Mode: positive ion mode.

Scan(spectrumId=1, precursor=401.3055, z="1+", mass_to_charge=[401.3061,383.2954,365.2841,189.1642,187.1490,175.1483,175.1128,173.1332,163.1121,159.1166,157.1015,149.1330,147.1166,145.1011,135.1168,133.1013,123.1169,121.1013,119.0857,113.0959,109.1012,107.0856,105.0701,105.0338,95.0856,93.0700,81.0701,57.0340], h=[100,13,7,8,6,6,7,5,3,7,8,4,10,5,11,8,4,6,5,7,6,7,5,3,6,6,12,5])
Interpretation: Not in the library, but it fragments like 9-acetyl-17-hydroxy-10,14-dimethyl-20-oxahexacyclo[11.9.0.0<2,10>.0<4,9>.0<14, 19>.0<19,21>]docosane (CC(=O)C12CCCCC1CC1C3CC4OC45CC(O)CCC5(C)C3CCC12C) offset by +14.0157 = +CH2. Ion C26H41O3+, neutral C26H40O3. The scaffold is a hypothesis. It comes off at 5.3 min.

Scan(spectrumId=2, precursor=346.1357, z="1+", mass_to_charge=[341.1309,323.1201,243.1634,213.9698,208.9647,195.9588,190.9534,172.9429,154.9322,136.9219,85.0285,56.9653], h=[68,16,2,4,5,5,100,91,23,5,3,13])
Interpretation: Unknown. It comes off at 4.7 min.

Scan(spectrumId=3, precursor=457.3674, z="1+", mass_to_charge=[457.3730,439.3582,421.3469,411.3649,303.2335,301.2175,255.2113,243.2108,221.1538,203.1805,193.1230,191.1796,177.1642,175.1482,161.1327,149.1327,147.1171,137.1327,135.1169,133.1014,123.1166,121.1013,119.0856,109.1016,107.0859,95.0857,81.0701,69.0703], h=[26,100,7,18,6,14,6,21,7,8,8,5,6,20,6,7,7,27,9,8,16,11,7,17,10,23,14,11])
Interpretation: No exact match. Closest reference: Betulin, C=C(C)C1CCC2(CO)CCC3(C)C(CCC4C5(C)CCC(O)C(C)(C)C5CCC43C)C12 ([M+H-H2O]+ 425.3778), shifted by +31.9898 (+O2). That gives C30H49O3+. The link is tentative. It comes off at 7.1 min.

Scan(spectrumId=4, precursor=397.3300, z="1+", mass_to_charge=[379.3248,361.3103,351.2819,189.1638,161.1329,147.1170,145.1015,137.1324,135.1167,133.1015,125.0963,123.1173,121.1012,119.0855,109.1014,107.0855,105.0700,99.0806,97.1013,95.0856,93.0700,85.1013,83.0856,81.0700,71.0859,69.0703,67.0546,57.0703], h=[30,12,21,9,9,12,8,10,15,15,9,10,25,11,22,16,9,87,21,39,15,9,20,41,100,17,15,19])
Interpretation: Ion C24H45O4+; neutral C24H44O4, RDBE 3; structure open. It comes off at 6.5 min.

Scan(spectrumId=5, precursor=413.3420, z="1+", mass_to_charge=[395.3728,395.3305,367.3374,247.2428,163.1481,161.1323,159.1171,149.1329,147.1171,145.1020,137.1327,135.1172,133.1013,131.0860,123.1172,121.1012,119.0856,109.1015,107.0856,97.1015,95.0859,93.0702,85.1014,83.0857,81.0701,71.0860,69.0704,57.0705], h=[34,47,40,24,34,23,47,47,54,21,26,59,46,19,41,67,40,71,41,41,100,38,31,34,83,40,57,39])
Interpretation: Best ion formula, uncertain: C28H45O2+. It comes off at 6.9 min.

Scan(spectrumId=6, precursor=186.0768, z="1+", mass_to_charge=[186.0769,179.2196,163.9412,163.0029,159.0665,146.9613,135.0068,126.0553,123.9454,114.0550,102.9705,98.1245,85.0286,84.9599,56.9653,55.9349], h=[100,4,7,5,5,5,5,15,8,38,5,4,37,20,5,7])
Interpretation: The ion is C8H12NO4+. It comes off at 10.4 min.

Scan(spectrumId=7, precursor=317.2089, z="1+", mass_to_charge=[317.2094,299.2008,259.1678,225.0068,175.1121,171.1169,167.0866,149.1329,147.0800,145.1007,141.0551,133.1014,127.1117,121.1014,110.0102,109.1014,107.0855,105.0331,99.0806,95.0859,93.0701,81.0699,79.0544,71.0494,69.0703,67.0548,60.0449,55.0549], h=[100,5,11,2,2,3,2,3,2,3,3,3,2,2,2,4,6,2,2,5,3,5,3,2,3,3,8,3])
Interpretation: The ion is C18H30NaO3+. Another ion of the same compound would help confirm this. It comes off at 4.6 min.

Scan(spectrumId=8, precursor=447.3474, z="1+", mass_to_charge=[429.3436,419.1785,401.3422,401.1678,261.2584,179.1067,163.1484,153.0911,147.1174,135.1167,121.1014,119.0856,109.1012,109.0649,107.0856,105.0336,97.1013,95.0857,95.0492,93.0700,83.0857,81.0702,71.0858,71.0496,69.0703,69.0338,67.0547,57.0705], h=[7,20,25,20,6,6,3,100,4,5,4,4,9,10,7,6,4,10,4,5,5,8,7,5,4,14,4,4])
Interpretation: Fragment formulas: 401.3422 C27H45O2+, 153.0911 C9H13O2+, 69.0338 C4H5O+. Precursor ion composition C28H47O4+; no structure assigned. It comes off at 5.3 min.

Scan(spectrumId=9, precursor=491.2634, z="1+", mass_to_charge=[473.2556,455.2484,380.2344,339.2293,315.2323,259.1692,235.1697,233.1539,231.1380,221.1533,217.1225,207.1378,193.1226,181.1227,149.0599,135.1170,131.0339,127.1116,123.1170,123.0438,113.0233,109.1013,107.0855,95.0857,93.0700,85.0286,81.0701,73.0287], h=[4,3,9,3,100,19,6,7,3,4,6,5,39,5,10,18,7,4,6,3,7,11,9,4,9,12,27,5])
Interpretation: Main product ions: 315.2323 C21H31O2+, 259.1692 C17H23O2+, 193.1226 C12H17O2+, 135.1170 C10H15+, 85.0286 C4H5O2+, 81.0701 C6H9+. Formula only (level 4): ion C27H39O8+; adduct uncertain. It comes off at 4.5 min.

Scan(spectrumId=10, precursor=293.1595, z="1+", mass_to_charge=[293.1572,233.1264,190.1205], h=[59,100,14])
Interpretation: Unassigned. It comes off at 2.5 min.

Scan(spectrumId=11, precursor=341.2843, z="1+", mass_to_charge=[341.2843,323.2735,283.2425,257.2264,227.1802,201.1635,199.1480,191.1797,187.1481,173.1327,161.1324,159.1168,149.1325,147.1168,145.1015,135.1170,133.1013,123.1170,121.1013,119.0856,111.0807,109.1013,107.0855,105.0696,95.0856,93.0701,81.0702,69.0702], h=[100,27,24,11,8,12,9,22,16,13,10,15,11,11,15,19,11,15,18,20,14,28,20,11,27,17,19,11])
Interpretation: The ion is C24H37O+. It comes off at 6.5 min.

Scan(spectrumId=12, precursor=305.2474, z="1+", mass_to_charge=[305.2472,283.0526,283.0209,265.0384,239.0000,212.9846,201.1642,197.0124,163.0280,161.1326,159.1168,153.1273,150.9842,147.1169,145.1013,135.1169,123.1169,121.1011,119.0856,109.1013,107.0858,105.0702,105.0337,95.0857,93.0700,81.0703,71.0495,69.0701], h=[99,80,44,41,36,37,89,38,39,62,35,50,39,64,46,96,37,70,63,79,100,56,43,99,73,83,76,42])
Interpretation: Assigned ions: 201.1642 C15H21+, 135.1169 C10H15+, 107.0858 C8H11+, 95.0857 C7H11+. The ion is C20H33O2+. It comes off at 5.0 min.

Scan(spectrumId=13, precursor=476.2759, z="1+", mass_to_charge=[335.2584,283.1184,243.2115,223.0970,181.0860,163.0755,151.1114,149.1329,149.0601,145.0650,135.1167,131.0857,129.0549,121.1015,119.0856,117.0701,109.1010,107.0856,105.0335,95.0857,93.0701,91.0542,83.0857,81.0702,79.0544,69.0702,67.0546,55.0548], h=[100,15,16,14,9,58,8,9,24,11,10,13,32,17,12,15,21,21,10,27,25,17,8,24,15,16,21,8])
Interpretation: Level 3: LPE 18:3 | C23H42NO7P | [M+H]+. It comes off at 4.8 min.

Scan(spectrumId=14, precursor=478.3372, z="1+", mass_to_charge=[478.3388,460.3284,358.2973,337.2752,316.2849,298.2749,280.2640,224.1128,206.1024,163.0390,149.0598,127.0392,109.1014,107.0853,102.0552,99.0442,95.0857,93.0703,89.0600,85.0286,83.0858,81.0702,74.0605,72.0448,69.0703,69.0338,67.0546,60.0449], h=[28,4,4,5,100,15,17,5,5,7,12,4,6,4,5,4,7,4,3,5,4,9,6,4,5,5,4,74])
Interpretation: The ion is C24H48NO8+. Likely class: Sphingolipids. It comes off at 4.4 min.

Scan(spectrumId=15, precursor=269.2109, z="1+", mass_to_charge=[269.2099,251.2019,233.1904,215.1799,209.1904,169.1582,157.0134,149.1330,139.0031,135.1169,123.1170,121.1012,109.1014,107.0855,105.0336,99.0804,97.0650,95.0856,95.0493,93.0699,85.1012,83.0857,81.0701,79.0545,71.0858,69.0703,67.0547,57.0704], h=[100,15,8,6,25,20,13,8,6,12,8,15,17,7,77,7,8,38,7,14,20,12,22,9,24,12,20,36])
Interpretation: The ion is C16H29O3+. It comes off at 5.1 min.
Candidates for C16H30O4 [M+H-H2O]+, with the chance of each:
CCCCCCCCCCC(=O)CCC(O)CC(=O)O (in silico): 11%
not listed: 89%

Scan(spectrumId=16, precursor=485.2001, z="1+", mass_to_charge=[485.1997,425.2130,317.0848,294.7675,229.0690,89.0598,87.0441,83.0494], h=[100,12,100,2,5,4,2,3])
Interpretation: Assigned ions: 317.0848 C11H18NaO9+, 229.0690 C8H14NaO6+. Ion C21H34NaO11+, likely [M+Na]+ of C21H34O11; structure open. It comes off at 3.4 min.

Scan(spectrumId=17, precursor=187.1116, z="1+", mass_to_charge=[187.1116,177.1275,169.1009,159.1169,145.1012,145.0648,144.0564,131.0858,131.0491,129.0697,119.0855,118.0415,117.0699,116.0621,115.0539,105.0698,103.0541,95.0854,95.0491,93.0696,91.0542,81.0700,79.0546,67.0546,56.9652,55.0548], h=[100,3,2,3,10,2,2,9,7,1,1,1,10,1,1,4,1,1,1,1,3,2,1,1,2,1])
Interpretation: Fragment formulas: 159.1169 C12H15+, 145.1012 C11H13+, 131.0858 C10H11+, 131.0491 C9H7O+, 117.0699 C9H9+, 105.0698 C8H9+. The ion is C13H15O+. It comes off at 4.1 min.

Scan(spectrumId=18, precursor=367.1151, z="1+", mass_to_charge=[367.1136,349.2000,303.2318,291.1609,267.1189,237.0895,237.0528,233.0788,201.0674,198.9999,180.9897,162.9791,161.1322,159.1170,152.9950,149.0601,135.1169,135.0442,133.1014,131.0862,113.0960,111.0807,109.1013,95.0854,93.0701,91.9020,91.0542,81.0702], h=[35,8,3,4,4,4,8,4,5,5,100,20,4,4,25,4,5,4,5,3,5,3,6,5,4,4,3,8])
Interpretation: Peaks explained: 180.9897 C4H6O6P+, 152.9950 C3H6O5P+. Precursor ion composition C14H24O9P+; no structure assigned. It comes off at 4.4 min.

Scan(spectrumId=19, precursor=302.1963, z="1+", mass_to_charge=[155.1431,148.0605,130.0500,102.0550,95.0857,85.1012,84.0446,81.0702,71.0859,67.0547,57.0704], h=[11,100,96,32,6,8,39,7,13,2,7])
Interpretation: Peaks explained: 155.1431 C10H19O+, 148.0605 C5H10NO4+, 130.0500 C5H8NO3+, 102.0550 C4H8NO2+, 84.0446 C4H6NO+, 71.0859 C5H11+. [M+H]+, C15H27NO5, CCCCCCCCCC(=O)NC(CCC(=O)O)C(=O)O, Glu-C10:0 [level 2]. It comes off at 4.2 min.

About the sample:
Species: Homo sapiens
MS platform: Q Exactive
Sample: clinical group: Staphylococcus aureus device infection; method: C18 reverse phase, positive ESI, Q Exactive; treatment: bacteriophage therapy with antibiotics; material: saliva swab; time: day 8; extract: methanol-water (4:1)
Title: Bacteriophage
